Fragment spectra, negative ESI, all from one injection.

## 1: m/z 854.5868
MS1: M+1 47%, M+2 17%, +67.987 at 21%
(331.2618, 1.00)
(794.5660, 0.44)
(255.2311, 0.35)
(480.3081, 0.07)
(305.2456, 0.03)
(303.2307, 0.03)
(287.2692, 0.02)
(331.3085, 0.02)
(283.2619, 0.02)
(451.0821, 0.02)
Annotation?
phosphatidylcholine; PC 16:0_22:4; C46H84NO8P; [M+HCOO]-. RT = 9.9 min CE 25.

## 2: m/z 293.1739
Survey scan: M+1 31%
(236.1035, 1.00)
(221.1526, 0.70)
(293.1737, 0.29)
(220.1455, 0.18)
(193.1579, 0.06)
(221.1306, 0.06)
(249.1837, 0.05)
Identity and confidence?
The ion is C17H25O4-. RT = 10.2 min CE 25.

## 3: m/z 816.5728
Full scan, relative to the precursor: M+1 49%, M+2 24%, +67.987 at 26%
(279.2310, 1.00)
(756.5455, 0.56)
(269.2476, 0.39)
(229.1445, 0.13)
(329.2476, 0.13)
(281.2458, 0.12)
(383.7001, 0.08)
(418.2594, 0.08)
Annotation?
phosphatidylcholine; PC 17:0_18:2; C43H82NO8P; [M+HCOO]-. RT = 9.9 min CE 25.

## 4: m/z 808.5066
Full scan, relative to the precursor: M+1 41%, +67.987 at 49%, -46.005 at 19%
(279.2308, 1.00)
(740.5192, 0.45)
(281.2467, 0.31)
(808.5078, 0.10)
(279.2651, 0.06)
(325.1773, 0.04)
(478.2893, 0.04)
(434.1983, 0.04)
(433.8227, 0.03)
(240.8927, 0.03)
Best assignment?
The ion is C42H76NNaO10P-. Likely class: Glycerophospholipids. This ion alone may not settle the call. RT = 9.8 min CE 25.

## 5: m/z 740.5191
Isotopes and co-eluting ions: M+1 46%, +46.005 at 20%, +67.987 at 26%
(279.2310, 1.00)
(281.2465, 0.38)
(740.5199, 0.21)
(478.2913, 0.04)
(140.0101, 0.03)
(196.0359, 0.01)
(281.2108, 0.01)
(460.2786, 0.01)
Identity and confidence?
Lipid: PE 18:1_18:2 (C41H76NO8P, [M-H]-). RT = 9.6 min CE 25.

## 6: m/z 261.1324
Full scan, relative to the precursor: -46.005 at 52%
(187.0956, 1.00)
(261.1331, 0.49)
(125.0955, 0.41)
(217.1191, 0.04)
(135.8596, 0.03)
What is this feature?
The ion is C12H21O6-. Likely class: Hydroxy acids and derivatives. RT = 10.2 min CE 25.

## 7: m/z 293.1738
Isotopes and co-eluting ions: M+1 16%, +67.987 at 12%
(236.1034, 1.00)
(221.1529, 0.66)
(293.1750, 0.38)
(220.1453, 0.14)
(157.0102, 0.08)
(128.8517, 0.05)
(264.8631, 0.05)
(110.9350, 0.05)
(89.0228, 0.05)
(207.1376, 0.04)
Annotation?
The ion is C17H25O4-. RT = 9.7 min CE 25.

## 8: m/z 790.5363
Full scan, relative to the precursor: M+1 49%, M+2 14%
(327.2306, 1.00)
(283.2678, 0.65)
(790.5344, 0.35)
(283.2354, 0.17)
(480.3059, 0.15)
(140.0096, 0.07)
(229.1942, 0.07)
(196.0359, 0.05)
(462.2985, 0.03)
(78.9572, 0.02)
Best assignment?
C45H77NO8P-; most likely C45H78NO8P as [M-H]-. No structure assigned. Likely class: Glycerophospholipids. RT = 10.2 min CE 25.

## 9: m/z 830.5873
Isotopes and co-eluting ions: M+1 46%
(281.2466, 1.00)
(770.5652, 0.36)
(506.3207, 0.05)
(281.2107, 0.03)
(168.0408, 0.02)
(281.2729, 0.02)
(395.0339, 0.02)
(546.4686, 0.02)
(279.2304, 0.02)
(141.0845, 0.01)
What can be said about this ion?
phosphatidylcholine; PC 18:1_18:1; C44H84NO8P; [M+HCOO]-. RT = 10.2 min CE 25.

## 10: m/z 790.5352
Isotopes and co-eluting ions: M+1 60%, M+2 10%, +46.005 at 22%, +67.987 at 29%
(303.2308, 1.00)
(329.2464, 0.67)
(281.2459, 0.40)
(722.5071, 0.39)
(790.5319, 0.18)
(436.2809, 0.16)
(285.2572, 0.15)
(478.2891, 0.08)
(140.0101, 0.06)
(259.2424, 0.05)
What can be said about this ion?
Head-group and chain ions give phosphatidylethanolamine: PE 18:1_22:5, C45H78NO8P, [M-H]-. RT = 9.9 min CE 25.

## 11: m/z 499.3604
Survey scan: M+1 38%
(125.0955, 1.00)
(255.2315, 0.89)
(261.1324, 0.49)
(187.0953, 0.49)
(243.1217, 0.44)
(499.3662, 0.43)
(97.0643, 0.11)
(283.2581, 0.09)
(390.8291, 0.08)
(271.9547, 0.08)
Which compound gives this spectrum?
The ion is C28H51O7-. Likely class: Glycerolipids. RT = 10.1 min CE 25.

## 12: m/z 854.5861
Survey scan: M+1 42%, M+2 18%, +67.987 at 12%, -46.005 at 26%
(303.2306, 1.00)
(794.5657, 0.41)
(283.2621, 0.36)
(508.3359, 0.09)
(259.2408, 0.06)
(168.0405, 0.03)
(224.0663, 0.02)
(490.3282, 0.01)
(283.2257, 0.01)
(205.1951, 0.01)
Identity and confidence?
[M+HCOO]- of PC 18:0_20:4, C46H84NO8P (rule-based lipid annotation). RT = 10.2 min CE 25.

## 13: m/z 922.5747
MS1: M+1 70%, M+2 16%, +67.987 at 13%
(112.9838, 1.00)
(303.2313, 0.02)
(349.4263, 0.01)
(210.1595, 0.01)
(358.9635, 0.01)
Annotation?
The ion is C48H86NNaO12P-. This ion alone may not settle the call. RT = 10.2 min CE 25.

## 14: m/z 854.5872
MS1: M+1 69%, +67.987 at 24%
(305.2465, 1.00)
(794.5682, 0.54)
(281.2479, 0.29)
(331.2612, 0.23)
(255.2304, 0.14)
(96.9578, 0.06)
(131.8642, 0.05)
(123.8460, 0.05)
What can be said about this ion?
Fragments are those of a phosphatidylcholine. Mass fits PC 38:4, C46H84NO8P, as [M+HCOO]-. RT = 9.8 min CE 25.

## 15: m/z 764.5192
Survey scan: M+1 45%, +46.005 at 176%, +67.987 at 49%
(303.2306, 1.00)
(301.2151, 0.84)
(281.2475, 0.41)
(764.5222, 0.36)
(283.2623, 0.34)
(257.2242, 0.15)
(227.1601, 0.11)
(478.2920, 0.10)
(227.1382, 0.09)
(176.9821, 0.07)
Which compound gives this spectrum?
[M-H]- of PE 38:5, C43H76NO8P (rule-based lipid annotation). Sum composition; the individual chains are not resolved. RT = 9.7 min CE 25.

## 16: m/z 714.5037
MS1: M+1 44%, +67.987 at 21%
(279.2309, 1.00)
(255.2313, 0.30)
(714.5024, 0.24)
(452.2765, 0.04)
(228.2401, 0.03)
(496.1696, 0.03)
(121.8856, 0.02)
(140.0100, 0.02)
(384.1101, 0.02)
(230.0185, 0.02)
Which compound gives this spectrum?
PE 16:0_18:2, C39H74NO8P, [M-H]-; phosphatidylethanolamine by its class-specific fragments. RT = 9.7 min CE 25.

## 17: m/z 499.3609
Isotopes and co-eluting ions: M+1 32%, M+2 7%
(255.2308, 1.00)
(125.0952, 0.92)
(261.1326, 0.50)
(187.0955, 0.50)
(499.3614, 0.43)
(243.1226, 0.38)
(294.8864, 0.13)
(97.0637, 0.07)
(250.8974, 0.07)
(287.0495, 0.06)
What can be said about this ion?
The ion is C28H51O7-. Likely class: Glycerolipids. RT = 10.4 min CE 25.

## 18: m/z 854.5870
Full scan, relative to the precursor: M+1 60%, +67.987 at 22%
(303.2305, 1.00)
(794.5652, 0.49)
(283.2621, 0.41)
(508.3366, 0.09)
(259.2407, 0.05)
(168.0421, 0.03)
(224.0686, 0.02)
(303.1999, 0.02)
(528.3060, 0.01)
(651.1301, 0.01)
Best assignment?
phosphatidylcholine; PC 18:0_20:4; C46H84NO8P; [M+HCOO]-. RT = 10.4 min CE 25.

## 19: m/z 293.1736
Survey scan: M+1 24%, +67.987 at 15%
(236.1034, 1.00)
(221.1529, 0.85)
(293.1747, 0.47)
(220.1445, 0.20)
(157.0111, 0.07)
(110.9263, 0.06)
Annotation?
C17H25O4-; most likely C17H26O4 as [M-H]-. No structure assigned. RT = 9.9 min CE 25.
Structure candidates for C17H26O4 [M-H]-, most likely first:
CC(C)(C)C1=CC(O)(CCC(=O)O)C=C(C(C)(C)C)C1=O (0.37)
CCOC(=O)C1=CC(O)(C(C)(C)C)C(=O)C(C(C)(C)C)=C1 (0.04)
(3,5-ditert-butyl-4-hydroxyphenyl) 3-hydroxypropanoate, CC(C)(C)c1cc(OC(=O)CCO)cc(C(C)(C)C)c1O (0.04)
something else (0.55)

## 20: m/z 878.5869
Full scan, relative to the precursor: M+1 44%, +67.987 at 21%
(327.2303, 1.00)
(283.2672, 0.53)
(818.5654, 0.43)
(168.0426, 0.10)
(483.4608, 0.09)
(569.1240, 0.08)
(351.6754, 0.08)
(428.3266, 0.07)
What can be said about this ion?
C49H85NO10P-; most likely C48H84NO8P as [M+HCOO]-. No structure assigned. Likely class: Glycerophospholipids. RT = 10.1 min CE 25.

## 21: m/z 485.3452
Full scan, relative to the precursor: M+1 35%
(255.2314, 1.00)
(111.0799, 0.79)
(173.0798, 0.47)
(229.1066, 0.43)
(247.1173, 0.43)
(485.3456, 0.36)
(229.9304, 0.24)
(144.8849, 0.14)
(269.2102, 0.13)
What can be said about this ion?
The ion is C27H49O7-. Likely class: Glycerolipids. RT = 10.2 min CE 25.

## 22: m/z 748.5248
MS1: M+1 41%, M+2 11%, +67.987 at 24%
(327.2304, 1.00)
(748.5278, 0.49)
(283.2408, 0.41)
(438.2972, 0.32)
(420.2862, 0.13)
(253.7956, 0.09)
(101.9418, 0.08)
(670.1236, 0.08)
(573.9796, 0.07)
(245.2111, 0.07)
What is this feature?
C43H75NO7P-; most likely C43H76NO7P as [M-H]-. No structure assigned. Likely class: Glycerophospholipids. RT = 9.8 min CE 25.

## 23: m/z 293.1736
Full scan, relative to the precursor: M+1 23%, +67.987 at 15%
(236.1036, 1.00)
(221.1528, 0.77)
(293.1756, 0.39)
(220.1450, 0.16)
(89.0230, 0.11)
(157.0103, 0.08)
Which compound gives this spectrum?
C17H25O4-; most likely C17H26O4 as [M-H]-. No structure assigned. RT = 10.1 min CE 25.
Structure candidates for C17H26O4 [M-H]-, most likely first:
CC(C)(C)C1=CC(O)(CCC(=O)O)C=C(C(C)(C)C)C1=O (0.37)
CCOC(=O)C1=CC(O)(C(C)(C)C)C(=O)C(C(C)(C)C)=C1 (0.04)
(3,5-ditert-butyl-4-hydroxyphenyl) 3-hydroxypropanoate, CC(C)(C)c1cc(OC(=O)CCO)cc(C(C)(C)C)c1O (0.04)
something else (0.55)

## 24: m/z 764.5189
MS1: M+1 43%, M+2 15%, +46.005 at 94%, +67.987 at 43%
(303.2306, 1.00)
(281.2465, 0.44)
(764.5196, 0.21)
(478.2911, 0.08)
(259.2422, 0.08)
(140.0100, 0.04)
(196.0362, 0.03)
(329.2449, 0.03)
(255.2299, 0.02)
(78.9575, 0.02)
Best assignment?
Lipid: PE 18:1_20:4 (C43H76NO8P, [M-H]-). RT = 9.6 min CE 25.

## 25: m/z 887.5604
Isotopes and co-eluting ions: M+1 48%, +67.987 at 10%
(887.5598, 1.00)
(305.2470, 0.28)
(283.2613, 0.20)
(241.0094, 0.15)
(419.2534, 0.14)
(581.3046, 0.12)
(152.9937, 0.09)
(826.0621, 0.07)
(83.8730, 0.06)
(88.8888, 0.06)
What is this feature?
PI 18:0_20:3, C47H85O13P, [M-H]-; phosphatidylinositol by its class-specific fragments. RT = 10.0 min CE 25.

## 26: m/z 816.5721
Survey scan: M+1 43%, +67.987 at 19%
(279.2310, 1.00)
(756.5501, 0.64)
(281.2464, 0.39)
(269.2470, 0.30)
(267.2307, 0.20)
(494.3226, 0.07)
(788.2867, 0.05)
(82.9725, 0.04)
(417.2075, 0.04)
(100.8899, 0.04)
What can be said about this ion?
Level 3: PC 35:2 | C43H82NO8P | [M+HCOO]-. RT = 9.7 min CE 25.

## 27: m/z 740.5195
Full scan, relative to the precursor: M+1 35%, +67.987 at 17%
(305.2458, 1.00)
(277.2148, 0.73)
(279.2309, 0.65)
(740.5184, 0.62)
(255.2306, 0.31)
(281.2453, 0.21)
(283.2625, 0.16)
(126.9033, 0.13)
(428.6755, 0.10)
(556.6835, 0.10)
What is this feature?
C41H75NO8P-; most likely C41H76NO8P as [M-H]-. No structure assigned. Likely class: Glycerophospholipids. RT = 10.0 min CE 25.

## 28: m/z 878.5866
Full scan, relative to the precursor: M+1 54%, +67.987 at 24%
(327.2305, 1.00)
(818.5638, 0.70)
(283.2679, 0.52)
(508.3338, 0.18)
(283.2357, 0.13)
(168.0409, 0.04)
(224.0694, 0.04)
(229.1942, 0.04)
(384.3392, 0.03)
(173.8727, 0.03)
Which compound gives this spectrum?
C49H85NO10P-; most likely C48H84NO8P as [M+HCOO]-. No structure assigned. Likely class: Glycerophospholipids. RT = 9.8 min CE 25.

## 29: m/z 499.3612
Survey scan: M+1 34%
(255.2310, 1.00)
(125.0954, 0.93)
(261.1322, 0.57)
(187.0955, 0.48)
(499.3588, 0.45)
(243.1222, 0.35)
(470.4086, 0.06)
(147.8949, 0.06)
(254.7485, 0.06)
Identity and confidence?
The ion is C28H51O7-. Likely class: Glycerolipids. RT = 10.3 min CE 25.

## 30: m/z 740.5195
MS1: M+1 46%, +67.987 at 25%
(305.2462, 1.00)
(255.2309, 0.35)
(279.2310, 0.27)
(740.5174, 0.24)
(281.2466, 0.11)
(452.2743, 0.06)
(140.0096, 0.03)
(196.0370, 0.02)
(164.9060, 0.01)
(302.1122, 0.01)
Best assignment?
Head-group and chain ions give phosphatidylethanolamine: PE 16:0_20:3, C41H76NO8P, [M-H]-. RT = 9.9 min CE 25.

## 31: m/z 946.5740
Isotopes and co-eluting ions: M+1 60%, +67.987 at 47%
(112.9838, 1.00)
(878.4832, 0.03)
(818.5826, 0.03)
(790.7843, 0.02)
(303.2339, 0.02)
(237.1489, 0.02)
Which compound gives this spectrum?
The ion is C50H86NNaO12P-. This ion alone may not settle the call. RT = 10.0 min CE 25.

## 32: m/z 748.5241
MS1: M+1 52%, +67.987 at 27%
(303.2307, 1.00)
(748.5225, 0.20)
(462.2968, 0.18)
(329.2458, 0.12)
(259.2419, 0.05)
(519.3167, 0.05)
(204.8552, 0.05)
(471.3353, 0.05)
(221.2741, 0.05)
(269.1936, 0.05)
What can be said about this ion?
C43H75NO7P-; most likely C43H76NO7P as [M-H]-. No structure assigned. Likely class: Glycerophospholipids. RT = 10.1 min CE 25.

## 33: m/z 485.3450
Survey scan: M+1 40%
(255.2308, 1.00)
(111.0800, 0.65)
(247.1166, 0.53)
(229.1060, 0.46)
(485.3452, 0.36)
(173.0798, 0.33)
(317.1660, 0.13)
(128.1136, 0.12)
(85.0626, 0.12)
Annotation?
The ion is C27H49O7-. Likely class: Glycerolipids. RT = 9.8 min CE 25.

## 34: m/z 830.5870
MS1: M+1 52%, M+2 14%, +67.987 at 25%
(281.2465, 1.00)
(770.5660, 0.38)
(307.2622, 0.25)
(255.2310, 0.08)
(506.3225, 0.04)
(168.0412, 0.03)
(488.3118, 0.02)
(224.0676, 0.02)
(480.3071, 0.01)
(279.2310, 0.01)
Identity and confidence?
Head-group and chain ions give phosphatidylcholine: PC 18:1_18:1, C44H84NO8P, [M+HCOO]-. RT = 10.3 min CE 25.

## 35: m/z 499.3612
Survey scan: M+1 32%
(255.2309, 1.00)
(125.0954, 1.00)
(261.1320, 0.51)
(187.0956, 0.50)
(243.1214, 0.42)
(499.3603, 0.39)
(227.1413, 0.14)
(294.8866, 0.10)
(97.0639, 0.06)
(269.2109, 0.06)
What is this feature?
The ion is C28H51O7-. Likely class: Glycerolipids. RT = 10.0 min CE 25.

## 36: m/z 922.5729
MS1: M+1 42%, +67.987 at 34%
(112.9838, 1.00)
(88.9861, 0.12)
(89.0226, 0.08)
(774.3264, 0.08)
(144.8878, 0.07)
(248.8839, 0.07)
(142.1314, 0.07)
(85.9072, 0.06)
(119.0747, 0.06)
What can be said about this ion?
The ion is C48H86NNaO12P-. This ion alone may not settle the call. RT = 9.9 min CE 25.

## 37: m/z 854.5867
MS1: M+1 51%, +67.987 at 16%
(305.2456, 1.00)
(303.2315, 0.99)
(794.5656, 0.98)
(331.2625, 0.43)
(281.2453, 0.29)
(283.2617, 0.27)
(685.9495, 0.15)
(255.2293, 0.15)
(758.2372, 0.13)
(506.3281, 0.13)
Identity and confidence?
Fragments are those of a phosphatidylcholine. Mass fits PC 38:4, C46H84NO8P, as [M+HCOO]-. RT = 10.0 min CE 25.

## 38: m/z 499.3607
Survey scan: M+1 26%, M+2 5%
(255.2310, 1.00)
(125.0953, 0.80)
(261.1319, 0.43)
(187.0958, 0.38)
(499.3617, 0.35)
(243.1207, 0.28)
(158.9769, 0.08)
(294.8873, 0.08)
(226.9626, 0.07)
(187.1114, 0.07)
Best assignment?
The ion is C28H51O7-. Likely class: Glycerolipids. RT = 9.9 min CE 25.

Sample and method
Sample origin: Mus musculus
MS platform: Thermo Q Exactive Plus Orbitrap
Preparation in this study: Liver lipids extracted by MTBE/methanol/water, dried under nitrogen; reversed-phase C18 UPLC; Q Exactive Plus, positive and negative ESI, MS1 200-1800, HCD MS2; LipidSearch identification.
Sample: treatment: high-fat diet; material: liver; time: 16 weeks; genotype: wild type; method: negative mode, reversed phase C18
Data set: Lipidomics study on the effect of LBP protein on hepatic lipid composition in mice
